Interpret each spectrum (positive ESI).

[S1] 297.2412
peak 81.0703 I=175 <C6H9+>; peak 83.0510 I=177; peak 93.0712 I=156; peak 94.0771 I=104; peak 95.0855 I=363 <C7H11+>; peak 97.0628 I=152; peak 99.0469 I=125; peak 105.0699 I=358 <C8H9+>;
peak 107.0850 I=274 <C8H11+>; peak 109.1015 I=205 <C8H13+>; peak 113.0628 I=166; peak 119.0855 I=220 <C9H11+>; peak 121.1000 I=288 <C9H13+>; peak 127.0780 I=136; peak 133.1022 I=252; peak 135.0797 I=105 <C9H11O+>;
peak 143.0816 I=132; peak 144.0601 I=117; peak 155.1465 I=160; peak 159.1166 I=139 <C12H15+>; peak 169.1219 I=999 <C10H17O2+>; peak 170.1246 I=291; peak 180.1861 I=92; peak 189.0392 I=87;
peak 215.0179 I=109; peak 275.1532 I=157; peak 277.1874 I=128; peak 278.1790 I=86
Result: Composition C18H33O3+; not identified further. Estimated probability 0.99. It comes off at 445 s.

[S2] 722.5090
peak 111.1145 I=119; peak 119.1103 I=110; peak 121.0673 I=98; peak 142.9375 I=188; peak 163.1493 I=112; peak 184.0739 I=329; peak 185.0722 I=98; peak 190.1612 I=106;
peak 291.1896 I=128; peak 297.1912 I=92; peak 303.1476 I=108; peak 311.2443 I=91; peak 321.2088 I=92 <C22H27NO+•>; peak 332.9114 I=100; peak 337.1122 I=169; peak 338.1051 I=125 <C20H19O3P+•>;
peak 355.2813 I=409; peak 365.1317 I=321; peak 381.2006 I=96 <C17H34O7P+>; peak 398.3874 I=106; peak 463.2060 I=127; peak 466.1855 I=92; peak 542.4407 I=168; peak 613.3301 I=94;
peak 691.3971 I=94; peak 719.4238 I=220; peak 720.6196 I=143; peak 722.5104 I=999 <C41H73NO7P+ (precursor)>
Result: Level 4: C41H73NO7P+. It comes off at 480 s.

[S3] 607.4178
peak 95.0849 I=233 <C7H11+>; peak 97.1027 I=55; peak 105.0333 I=68 <C7H5O+>; peak 137.1322 I=59 <C10H17+>; peak 145.1021 I=62; peak 147.1160 I=100 <C11H15+>; peak 159.1157 I=88 <C12H15+>; peak 163.0730 I=125;
peak 163.1498 I=93; peak 187.1115 I=72 <C13H15O+>; peak 187.1493 I=71; peak 191.1441 I=68; peak 235.2473 I=64; peak 255.2102 I=109 <C19H27+>; peak 259.1666 I=55; peak 311.2543 I=54;
peak 324.3538 I=60; peak 337.1023 I=151; peak 338.1096 I=69; peak 366.1311 I=55; peak 391.3304 I=73; peak 395.3656 I=999 <C29H47+>; peak 396.3692 I=195; peak 427.3588 I=148;
peak 429.3715 I=65 <C29H49O2+>; peak 445.3694 I=90; peak 604.4464 I=133; peak 605.4002 I=231
Result: Composition C35H59O8+; not identified further. Estimated probability 0.97. It comes off at 483 s.

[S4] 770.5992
peak 133.0807 I=37; peak 161.1338 I=39; peak 177.1219 I=39; peak 183.1403 I=64; peak 184.0734 I=999 <C5H15NO4P+>; peak 185.0706 I=37; peak 195.1494 I=53; peak 197.1230 I=49;
peak 199.1317 I=45 <C11H19O3+>; peak 209.1524 I=92 <C13H21O2+>; peak 211.1643 I=42; peak 227.1620 I=69; peak 312.2351 I=49; peak 313.2769 I=43; peak 315.2190 I=39; peak 327.2241 I=53;
peak 337.0976 I=139; peak 365.1394 I=39; peak 366.1331 I=38; peak 369.3440 I=41; peak 404.2694 I=37; peak 449.2038 I=42; peak 467.3783 I=36; peak 509.3337 I=37;
peak 707.4996 I=44; peak 767.4158 I=73; peak 767.4948 I=36; peak 770.6010 I=73 <C44H85NO7P+ (precursor)>
Result: [M+H]+ of PC O-36:3, C44H84NO7P (rule-based lipid annotation). It comes off at 546 s.

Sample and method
Organism or sample type: Homo sapiens
Mass spectrometer: maXis
Study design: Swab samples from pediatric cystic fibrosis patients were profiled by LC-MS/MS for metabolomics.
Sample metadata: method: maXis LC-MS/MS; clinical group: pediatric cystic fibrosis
Study: Pediatric CF samples
Keywords: Cystic fibrosis, pediatric
Accession: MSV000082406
